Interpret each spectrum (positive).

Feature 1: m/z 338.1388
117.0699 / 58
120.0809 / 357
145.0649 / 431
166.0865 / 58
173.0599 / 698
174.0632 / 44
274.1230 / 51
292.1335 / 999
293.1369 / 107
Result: Composition C20H20NO4+; not identified further. Class: Carboxylic acids and derivatives. Eluted at 4.7 min.
Peak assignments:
  292.1335 C19H18NO2+
  274.1230 C19H16NO+
  173.0599 C11H9O2+
  166.0865 C9H12NO2+
  145.0649 C10H9O+
  120.0809 C8H10N+
  117.0699 C9H9+

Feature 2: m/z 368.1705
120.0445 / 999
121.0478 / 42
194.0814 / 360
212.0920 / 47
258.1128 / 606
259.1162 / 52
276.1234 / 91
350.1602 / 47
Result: Ion C18H26NO7+, likely [M+H]+ of C18H25NO7; structure open. Class: Benzene and substituted derivatives. Eluted at 4.5 min.
Structure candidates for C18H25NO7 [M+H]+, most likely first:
  0.14 O=C(O)CCCCCCC(=O)Nc1ccccc1C(=O)OCC(O)CO (in silico)
  0.86 none of these
Peak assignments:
  350.1602 C18H24NO6+
  276.1234 C15H18NO4+
  258.1128 C15H16NO3+
  212.0920 C10H14NO4+
  194.0814 C10H12NO3+
  120.0445 C7H6NO+

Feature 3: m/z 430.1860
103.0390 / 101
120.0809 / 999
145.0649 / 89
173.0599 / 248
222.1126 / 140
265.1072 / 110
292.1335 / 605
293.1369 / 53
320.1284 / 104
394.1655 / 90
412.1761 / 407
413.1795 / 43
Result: Ion C23H28NO7+, likely [M+H]+ of C23H27NO7; structure open. Eluted at 4.7 min.
Peak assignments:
  412.1761 C23H26NO6+
  394.1655 C23H24NO5+
  320.1284 C20H18NO3+
  292.1335 C19H18NO2+
  265.1072 C14H17O5+
  222.1126 C12H16NO3+
  173.0599 C11H9O2+
  145.0649 C10H9O+
  120.0809 C8H10N+
  103.0390 C4H7O3+

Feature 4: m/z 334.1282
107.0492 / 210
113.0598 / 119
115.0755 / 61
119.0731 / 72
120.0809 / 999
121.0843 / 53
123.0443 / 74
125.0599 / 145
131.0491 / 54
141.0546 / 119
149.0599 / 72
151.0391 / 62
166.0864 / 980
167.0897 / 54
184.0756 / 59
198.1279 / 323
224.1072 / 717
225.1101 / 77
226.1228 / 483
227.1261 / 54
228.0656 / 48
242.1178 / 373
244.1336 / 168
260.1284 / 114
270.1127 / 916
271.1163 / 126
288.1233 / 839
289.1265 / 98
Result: Ion C17H20NO6+, likely [M+H]+ of C17H19NO6; structure open. Class: Carboxylic acids and derivatives. Eluted at 5.1 min.
Peak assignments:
  288.1233 C16H18NO4+
  270.1127 C16H16NO3+
  260.1284 C15H18NO3+
  244.1336 C15H18NO2+
  242.1178 C15H16NO2+
  228.0656 C13H10NO3+
  226.1228 C15H16NO+
  224.1072 C15H14NO+
  198.1279 C14H16N+
  184.0756 C12H10NO+
  166.0864 C9H12NO2+
  151.0391 C8H7O3+
  149.0599 C9H9O2+
  141.0546 C7H9O3+
  131.0491 C9H7O+
  125.0599 C7H9O2+
  123.0443 C7H7O2+
  120.0809 C8H10N+
  115.0755 C6H11O2+
  113.0598 C6H9O2+
  107.0492 C7H7O+

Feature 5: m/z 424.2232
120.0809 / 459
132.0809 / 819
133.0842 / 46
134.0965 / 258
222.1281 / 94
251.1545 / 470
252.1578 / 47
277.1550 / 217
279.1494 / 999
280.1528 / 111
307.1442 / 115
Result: Ion C24H30N3O4+, likely [M+H]+ of C24H29N3O4; structure open. Eluted at 4.3 min.
Peak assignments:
  307.1442 C19H19N2O2+
  279.1494 C18H19N2O+
  277.1550 C15H21N2O3+
  251.1545 C17H19N2+
  222.1281 C16H16N+
  134.0965 C9H12N+
  132.0809 C9H10N+
  120.0809 C8H10N+

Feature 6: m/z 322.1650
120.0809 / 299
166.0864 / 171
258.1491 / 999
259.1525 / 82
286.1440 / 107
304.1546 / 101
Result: Ion C17H24NO5+, likely [M+H]+ of C17H23NO5; structure open. Class: Carboxylic acids and derivatives. Eluted at 4.5 min.
Peak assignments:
  304.1546 C17H22NO4+
  286.1440 C17H20NO3+
  258.1491 C16H20NO2+
  166.0864 C9H12NO2+
  120.0809 C8H10N+

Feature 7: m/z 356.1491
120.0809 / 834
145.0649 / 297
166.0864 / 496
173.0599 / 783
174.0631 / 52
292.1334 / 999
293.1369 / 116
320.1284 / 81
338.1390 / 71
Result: Ion C20H22NO5+, likely [M+H]+ of C20H21NO5; structure open. Class: Carboxylic acids and derivatives. Eluted at 4.9 min.
Structure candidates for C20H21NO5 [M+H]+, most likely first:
  0.07 O=C(O)CC(Cc1ccccc1)C(=O)NC(Cc1ccccc1)C(=O)O (in silico)
  0.05 O=C(CC(Cc1ccccc1)C(=O)O)NC(Cc1ccccc1)C(=O)O (in silico)
  0.88 none of these
Peak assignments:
  338.1390 C20H20NO4+
  320.1284 C20H18NO3+
  292.1334 C19H18NO2+
  173.0599 C11H9O2+
  166.0864 C9H12NO2+
  145.0649 C10H9O+
  120.0809 C8H10N+

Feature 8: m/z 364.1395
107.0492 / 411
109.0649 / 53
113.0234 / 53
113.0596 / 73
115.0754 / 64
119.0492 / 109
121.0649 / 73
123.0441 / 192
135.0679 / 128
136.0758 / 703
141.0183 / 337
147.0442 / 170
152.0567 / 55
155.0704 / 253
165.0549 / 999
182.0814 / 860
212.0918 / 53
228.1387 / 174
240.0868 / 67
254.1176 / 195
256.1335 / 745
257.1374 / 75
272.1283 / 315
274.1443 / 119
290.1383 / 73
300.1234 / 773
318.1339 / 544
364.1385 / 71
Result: Composition C18H22NO7+; not identified further. Class: Carboxylic acids and derivatives. Eluted at 4.4 min.
Peak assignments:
  364.1385 precursor
  318.1339 C17H20NO5+
  300.1234 C17H18NO4+
  290.1383 C16H20NO4+
  274.1443 C16H20NO3+
  272.1283 C16H18NO3+
  256.1335 C16H18NO2+
  254.1176 C16H16NO2+
  240.0868 C11H14NO5+
  228.1387 C15H18NO+
  212.0918 C10H14NO4+
  182.0814 C9H12NO3+
  165.0549 C9H9O3+
  155.0704 C8H11O3+
  147.0442 C9H7O2+
  141.0183 C6H5O4+
  136.0758 C8H10NO+
  135.0679 C8H9NO+•
  123.0441 C7H7O2+
  121.0649 C8H9O+
  119.0492 C8H7O+
  115.0754 C6H11O2+
  113.0596 C6H9O2+
  113.0234 C5H5O3+
  109.0649 C7H9O+
  107.0492 C7H7O+

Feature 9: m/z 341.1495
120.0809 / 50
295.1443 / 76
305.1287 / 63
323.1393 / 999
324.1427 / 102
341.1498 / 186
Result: Ion C19H21N2O4+, likely [M+H]+ of C19H20N2O4; structure open. Eluted at 4.3 min.
Structure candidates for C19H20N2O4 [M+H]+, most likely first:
  0.07 Nonocarboline C, CC(C)(O)CCCC(=O)c1nc(C(=O)O)cc2c1[nH]c1ccccc12
  0.07 Nonocarboline D, CC(O)CCCCC(=O)c1nc(C(=O)O)cc2c1[nH]c1ccccc12
  0.86 none of these
Peak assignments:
  341.1498 precursor
  323.1393 C19H19N2O3+
  305.1287 C19H17N2O2+
  295.1443 C18H19N2O2+
  120.0809 C8H10N+

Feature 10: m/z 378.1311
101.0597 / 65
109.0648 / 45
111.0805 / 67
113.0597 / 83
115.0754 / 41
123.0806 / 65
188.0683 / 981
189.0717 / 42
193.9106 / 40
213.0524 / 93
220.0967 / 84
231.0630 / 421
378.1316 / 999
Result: Ion C20H21NNaO5+, likely [M+Na]+ of C20H21NO5; structure open. Class: Carboxylic acids and derivatives. Eluted at 5.0 min.
Peak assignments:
  378.1316 precursor
  231.0630 C11H12NaO4+
  220.0967 C12H14NO3+
  213.0524 C11H10NaO3+
  188.0683 C9H11NNaO2+
  123.0806 C8H11O+
  115.0754 C6H11O2+
  113.0597 C6H9O2+
  111.0805 C7H11O+
  109.0648 C7H9O+
  101.0597 C5H9O2+

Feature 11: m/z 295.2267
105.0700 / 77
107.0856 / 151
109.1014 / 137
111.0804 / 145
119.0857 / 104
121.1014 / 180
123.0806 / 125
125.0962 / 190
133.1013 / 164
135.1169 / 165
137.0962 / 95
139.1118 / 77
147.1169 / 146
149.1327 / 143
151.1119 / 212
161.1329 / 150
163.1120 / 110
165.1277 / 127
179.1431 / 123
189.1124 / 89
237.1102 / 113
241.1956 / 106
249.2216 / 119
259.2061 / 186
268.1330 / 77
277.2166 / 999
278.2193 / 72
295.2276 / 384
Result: Composition C18H31O3+; not identified further. Eluted at 4.9 min.
Peak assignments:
  295.2276 precursor
  277.2166 C18H29O2+
  259.2061 C18H27O+
  249.2216 C17H29O+
  241.1956 C18H25+
  179.1431 C12H19O+
  165.1277 C11H17O+
  163.1120 C11H15O+
  161.1329 C12H17+
  151.1119 C10H15O+
  149.1327 C11H17+
  147.1169 C11H15+
  139.1118 C9H15O+
  137.0962 C9H13O+
  135.1169 C10H15+
  133.1013 C10H13+
  125.0962 C8H13O+
  123.0806 C8H11O+
  121.1014 C9H13+
  119.0857 C9H11+
  111.0804 C7H11O+
  109.1014 C8H13+
  107.0856 C8H11+
  105.0700 C8H9+

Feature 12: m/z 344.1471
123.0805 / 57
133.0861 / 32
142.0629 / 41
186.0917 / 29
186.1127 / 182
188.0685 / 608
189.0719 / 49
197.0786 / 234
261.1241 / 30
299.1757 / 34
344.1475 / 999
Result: Ion C17H23NNaO5+, likely [M+Na]+ of C17H23NO5; structure open. Class: Carboxylic acids and derivatives. Another ion of the same compound would help confirm this. Eluted at 4.5 min.
Peak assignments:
  344.1475 precursor
  197.0786 C8H14NaO4+
  188.0685 C9H11NNaO2+
  186.1127 C9H16NO3+
  186.0917 C12H12NO+
  142.0629 C8H9NNa+
  123.0805 C8H11O+

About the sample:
Sample origin: Chitinophaga sp. YR573
Instrument: Q Exactive
Study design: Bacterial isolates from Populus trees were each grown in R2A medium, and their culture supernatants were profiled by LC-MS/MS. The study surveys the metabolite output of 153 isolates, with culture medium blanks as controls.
Medium: R2A
Extract: methanol-water (1:1)
Strain: Chitinophaga sp. YR573
Material: culture supernatant
Method: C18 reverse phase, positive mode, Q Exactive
Data set: Populus trees 153 microbial isolates
Tags: Populus tree, Plant-microbiome
Accession: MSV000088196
